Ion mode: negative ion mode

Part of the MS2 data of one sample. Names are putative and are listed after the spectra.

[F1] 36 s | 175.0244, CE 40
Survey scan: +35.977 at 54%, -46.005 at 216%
59.013 21 (C2H3O2-)
69.034 15 (C4H5O-)
72.992 8 (C2HO3-)
73.029 5 (C3H5O2-)
74.024 8
85.029 11 (C4H5O2- loss of C2H2O4)
87.008 100 (C3H3O3- loss of C3H4O3)
87.044 30 (C4H7O2- loss of C2O4)
87.055 5
88.040 8
89.043 5
113.024 9 (C5H5O3- loss of CH2O3)
115.003 8 (C4H3O4- loss of C2H4O2)
129.037 9
131.048 13
132.066 10
145.061 4
175.023 34 (C6H7O6- (precursor))
[F2] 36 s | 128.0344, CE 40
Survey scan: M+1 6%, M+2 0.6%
82.029 2 (C4H4NO- loss of CH2O2)
84.044 1 (C4H6NO- loss of CO2)
128.034 100 (C5H6NO3- (precursor))
[F3] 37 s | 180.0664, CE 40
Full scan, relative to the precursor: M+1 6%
59.013 10 (C2H3O2-)
60.016 5
71.013 3 (C3H3O2-)
72.008 13 (C2H2NO2-)
72.016 3
74.024 2 (C2H4NO2-)
85.029 5 (C4H5O2- loss of C5H5NO)
86.032 8
89.023 4 (C3H5O3- loss of C6H5N)
90.027 4
93.034 10 (C6H5O- loss of C3H5NO2)
98.032 3
119.049 29 (C8H7O- loss of CH3NO2)
132.038 7
136.076 1
162.048 22
163.039 40 (C9H7O3- loss of NH3)
180.064 100 (C9H10NO3- (precursor))
[F4] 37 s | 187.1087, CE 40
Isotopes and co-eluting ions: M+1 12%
58.029 6 (C2H4NO-)
74.024 13 (C2H4NO2-)
88.039 28 (C3H6NO2- loss of C5H9NO)
98.024 3 (C4H4NO2- loss of C4H11NO)
99.044 3 (C5H7O2- loss of C3H8N2O)
101.071 13 (C4H9N2O- loss of C4H6O2)
115.086 3 (C5H11N2O- loss of C3H4O2)
116.071 9 (C5H10NO2- loss of C3H5NO)
125.024 8
125.071 4 (C6H9N2O- loss of C2H6O2)
125.096 6
126.092 4 (C7H12NO- loss of CH3NO2)
127.051 5 (C5H7N2O2- loss of C3H8O)
143.118 42 (C7H15N2O- loss of CO2)
145.062 4 (C5H9N2O3- loss of C3H6)
145.098 4 (C6H13N2O2- loss of C2H2O)
169.062 3
187.108 100 (C8H15N2O3- (precursor))
[F5] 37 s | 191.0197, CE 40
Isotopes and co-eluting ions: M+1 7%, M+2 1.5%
57.034 6 (C3H5O-)
67.018 2
80.964 2
85.029 25 (C4H5O2-)
87.008 42 (C3H3O3-)
111.008 100 (C5H3O3- loss of CH4O4)
129.019 7 (C5H5O4- loss of CH2O3)
173.009 3 (C6H5O6- loss of H2O)
191.020 21 (C6H7O7- (precursor))
[F6] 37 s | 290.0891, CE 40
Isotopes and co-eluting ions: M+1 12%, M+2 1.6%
70.029 1
84.045 2
101.024 2
126.054 1
128.034 100 (C5H6NO3-)
168.065 1
170.045 8 (C7H8NO4-)
200.056 40 (C8H10NO5- loss of C3H6O3)
212.056 2
230.067 3
254.067 2
272.078 3
290.087 16 (C11H16NO8- (precursor))
[F7] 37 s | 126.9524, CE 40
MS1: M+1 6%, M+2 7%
63.961 7
79.956 100
80.964 94 (HO3S- loss of CH2S)
109.039 1
126.952 89 (CH3O3S2- (precursor))
[F8] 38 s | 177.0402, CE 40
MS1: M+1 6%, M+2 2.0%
57.034 1
59.013 5 (C2H3O2-)
71.013 4 (C3H3O2-)
71.049 17 (C4H7O-)
73.029 2
78.958 7
85.028 8 (C4H5O2- loss of C2H4O4)
87.008 79 (C3H3O3- loss of C3H6O3)
87.044 8 (C4H7O2- loss of C2H2O4)
89.023 46 (C3H5O3- loss of C3H4O3)
97.028 2
105.018 5 (C3H5O4- loss of C3H4O2)
115.039 30 (C5H7O3- loss of CH2O3)
129.018 1
131.034 8 (C5H7O4- loss of CH2O2)
158.924 1
159.029 3
177.040 100 (C6H9O6- (precursor))
[F9] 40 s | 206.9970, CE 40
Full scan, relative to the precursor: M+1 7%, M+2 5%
59.013 1
73.029 3
79.956 8
80.964 100 (HO3S-)
125.023 3
127.051 1
161.045 5
206.997 36 (C6H7O6S- (precursor))
[F10] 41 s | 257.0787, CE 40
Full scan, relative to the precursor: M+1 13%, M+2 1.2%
80.964 22
82.029 19 (C4H4NO-)
84.045 9 (C4H6NO-)
102.055 3
109.040 4
109.076 5 (C6H9N2-)
110.024 2
113.023 7 (C5H5O3-)
113.071 7 (C5H9N2O-)
127.050 16 (C5H7N2O2-)
128.034 100 (C5H6NO3-)
143.034 2
169.098 15 (C8H13N2O2- loss of C2O4)
195.077 6 (C9H11N2O3- loss of CH2O3)
213.088 10 (C9H13N2O4- loss of CO2)
225.007 6
239.067 44
257.080 47
[F11] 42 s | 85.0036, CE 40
55.018 1
57.034 1
57.992 7 (CNO2- loss of HCN)
69.034 1
85.003 100 (C2HN2O2- (precursor))
[F12] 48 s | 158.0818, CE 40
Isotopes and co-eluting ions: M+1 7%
52.066 2
78.923 2
86.024 5 (C3H4NO2- loss of C4H8O)
89.023 2 (C3H5O3- loss of C4H7N)
90.027 3
96.081 2 (C6H10N- loss of CH2O3)
99.925 7
114.055 6 (C5H8NO2- loss of C2H4O)
114.092 18 (C6H12NO- loss of CO2)
116.071 8 (C5H10NO2- loss of C2H2O)
125.928 3
130.087 6 (C6H12NO2- loss of CO)
133.070 3
158.082 100 (C7H12NO3- (precursor))
[F13] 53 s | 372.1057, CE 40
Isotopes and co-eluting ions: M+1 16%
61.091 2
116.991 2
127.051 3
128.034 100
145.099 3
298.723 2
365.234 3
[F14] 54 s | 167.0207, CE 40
69.009 4 (C2HN2O- loss of C3H2N2O2)
70.029 2
78.958 1
80.964 5
82.029 3
82.960 2
96.019 8 (C3H2N3O- loss of C2HNO2)
97.003 2 (C3HN2O2- loss of C2H2N2O)
98.955 2
123.056 1
123.993 2
124.014 48 (C4H2N3O2- loss of HNCO)
124.039 7
152.009 1
167.020 100 (C5H3N4O3- (precursor))
[F15] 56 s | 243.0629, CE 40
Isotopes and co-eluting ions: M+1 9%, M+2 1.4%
71.013 22 (C3H3O2-)
80.964 15
82.029 9 (C4H4NO-)
88.040 4
99.056 5 (C4H7N2O-)
109.040 18 (C5H5N2O-)
110.024 4
113.022 6
114.055 5 (C5H8NO2-)
115.003 30 (C4H3O4-)
127.050 100 (C5H7N2O2-)
128.034 52 (C5H6NO3-)
155.082 13 (C7H11N2O2- loss of C2O4)
181.062 2
199.072 22 (C8H11N2O4- loss of CO2)
225.006 4
225.051 6 (C9H9N2O5- loss of H2O)
243.062 91 (C9H11N2O6- (precursor))
[F16] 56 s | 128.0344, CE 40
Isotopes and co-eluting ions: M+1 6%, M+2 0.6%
82.029 2 (C4H4NO- loss of CH2O2)
84.045 1 (C4H6NO- loss of CO2)
128.034 100 (C5H6NO3- (precursor))
[F17] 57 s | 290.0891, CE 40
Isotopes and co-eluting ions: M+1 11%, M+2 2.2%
84.045 1
101.023 3
126.055 1
128.035 100 (C5H6NO3-)
139.002 1
168.066 2
170.046 7 (C7H8NO4-)
200.056 39 (C8H10NO5- loss of C3H6O3)
212.056 2
230.067 3
254.067 2
272.077 3
290.088 14 (C11H16NO8- (precursor))
[F18] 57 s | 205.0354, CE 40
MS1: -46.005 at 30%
71.049 18 (C4H7O-)
74.024 10
79.957 3
80.964 4
81.034 5 (C5H5O-)
87.008 34 (C3H3O3-)
87.056 5
99.044 15 (C5H7O2-)
101.023 20 (C4H5O3-)
125.024 100 (C6H5O3- loss of CH4O4)
125.044 3
131.046 27
143.035 5
145.014 7
157.061 5
161.056 14
187.025 11
205.035 37 (C7H9O7- (precursor))
[F19] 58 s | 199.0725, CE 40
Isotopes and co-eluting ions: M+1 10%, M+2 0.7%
70.029 1
72.045 1
82.029 19 (C4H4NO-)
84.045 4 (C4H6NO-)
88.040 15 (C3H6NO2-)
99.056 17 (C4H7N2O-)
109.040 1
110.024 1
112.040 3 (C5H6NO2- loss of C3H5NO2)
112.076 1
125.071 1
126.042 3
127.051 13 (C5H7N2O2- loss of C3H4O2)
127.085 3
153.030 1
155.082 66 (C7H11N2O2- loss of CO2)
181.062 1
199.072 100 (C8H11N2O4- (precursor))
[F20] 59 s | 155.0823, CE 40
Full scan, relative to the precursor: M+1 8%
72.044 1 (C3H6NO- loss of C4H5NO)
78.957 1
80.964 1
82.029 22 (C4H4NO- loss of C3H7NO)
84.044 4 (C4H6NO- loss of C3H5NO)
96.958 1
99.055 20 (C4H7N2O- loss of C3H4O)
109.040 1 (C5H5N2O- loss of C2H6O)
110.024 1 (C5H4NO2- loss of C2H7N)
111.019 4 (C4H3N2O2- loss of C3H8)
112.039 1
112.076 2 (C6H10NO- loss of HNCO)
113.071 1
125.071 1 (C6H9N2O- loss of CH2O)
126.041 3
127.051 11 (C5H7N2O2- loss of C2H4)
127.086 4 (C6H11N2O- loss of CO)
155.082 100 (C7H11N2O2- (precursor))

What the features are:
F1 (175.0244): Ion formula C6H7O6-; adduct and structure open.
F2 (128.0344): Ion formula C5H6NO3-; adduct and structure open. Likely class: Carboxylic acids and derivatives. Possibly formed in the source.
F3 (180.0664): Ion formula C9H10NO3-; adduct and structure open. Likely class: Carboxylic acids and derivatives.
F4 (187.1087): C8H15N2O3-; most likely C8H16N2O3 as [M-H]-. No structure assigned.
F5 (191.0197): [M-H]-, C6H8O7, O=C(O)CC(O)(CC(=O)O)C(=O)O, Citric acid [level 2]
F6 (290.0891): C11H16NO8-; most likely C11H17NO8 as [M-H]-. No structure assigned.
Structure candidates for C11H17NO8 [M-H]-, most likely first: N-Fructosyl pyroglutamate, O=C(O)C1CCC(=O)N1CC1(O)OC(CO)C(O)C1O, p=0.30; O=C(O)C1CCC(=O)N1CC1(O)OCC(O)C(O)C1O, p=0.17; O=C(CN1C(=O)CCC1C(=O)O)C(O)C(O)C(O)CO, p=0.05; other, p=0.48
F7 (126.9524): CH3O3S2-; most likely CH4O3S2 as [M-H]-. No structure assigned.
Structure candidates for CH4O3S2 [M-H]-, most likely first: sulfanylmethanesulfonic acid, O=S(=O)(O)CS, p=0.38; sulfosulfanylmethane, CSS(=O)(=O)O, p=0.37; other, p=0.25
F8 (177.0402): Ion formula C6H9O6-; adduct and structure open.
F9 (206.9970): C6H7O6S-; most likely C6H8O6S as [M-H]-. No structure assigned.
Structure candidates for C6H8O6S [M-H]-, most likely first: hydroxy-[5-(hydroxymethyl)furan-2-yl]methanesulfonic acid, O=S(=O)(O)C(O)c1ccc(CO)o1, p=0.31; 2-(2,5-dioxooxolan-3-yl)ethanesulfonic acid, O=C1CC(CCS(=O)(=O)O)C(=O)O1, p=0.05; (4-methyl-2,5-dioxooxolan-3-yl)methanesulfonic acid, CC1C(=O)OC(=O)C1CS(=O)(=O)O, p=0.05; 4.5-Dimethyl-3-hydroxy-2,5-dihydrofuran-2-one sulfate, CC1=C(OS(=O)(=O)O)C(=O)OC1C, p=0.03; other, p=0.56
F10 (257.0787): Ion formula C10H13N2O6-; adduct and structure open.
F11 (85.0036): C2HN2O2-; most likely C2H2N2O2 as [M-H]-. No structure assigned.
Structure candidates for C2H2N2O2 [M-H]-, most likely first: 1-cyano-N-hydroxyformamide, N#CC(=O)NO, p=0.15; 1,2,4-oxadiazol-3-one, O=c1nco[nH]1, p=0.06; 1,2,5-oxadiazol-3-one, Oc1cnon1 (in silico), p=0.03; other, p=0.76
F12 (158.0818): Ion formula C7H12NO3-; adduct and structure open.
F13 (372.1057): No annotation.
F14 (167.0207): Uric acid, O=c1[nH]c(=O)c2[nH]c(O)nc2[nH]1; C5H4N4O3, [M-H]-. No standard was run. Likely class: Imidazopyrimidines.
Structure candidates for C5H4N4O3 [M-H]-, most likely first: Uric acid, O=c1[nH]c(=O)c2[nH]c(O)nc2[nH]1, p=0.92; other, p=0.08
F15 (243.0629): Ion formula C9H11N2O6-; adduct and structure open. Likely class: Peptidomimetics.
F16 (128.0344): Ion formula C5H6NO3-; adduct and structure open. Possibly formed in the source.
F17 (290.0891): C11H16NO8-; most likely C11H17NO8 as [M-H]-. No structure assigned.
Structure candidates for C11H17NO8 [M-H]-, most likely first: N-Fructosyl pyroglutamate, O=C(O)C1CCC(=O)N1CC1(O)OC(CO)C(O)C1O, p=0.30; O=C(O)C1CCC(=O)N1CC1(O)OCC(O)C(O)C1O, p=0.17; O=C(CN1C(=O)CCC1C(=O)O)C(O)C(O)C(O)CO, p=0.05; other, p=0.48
F18 (205.0354): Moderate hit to 2-methylcitrate, CC(C(=O)O)C(O)(CC(=O)O)C(=O)O; C7H10O7 as [M-H]-. The formula is firmer than the structure.
F19 (199.0725): Ion formula C8H11N2O4-; adduct and structure open. Possibly formed in the source. Possibly an in-source product of F15.
F20 (155.0823): Ion formula C7H11N2O2-; adduct and structure open. Possibly formed in the source. Co-elutes with F19, which gives this ion as a fragment: possibly formed in the source.
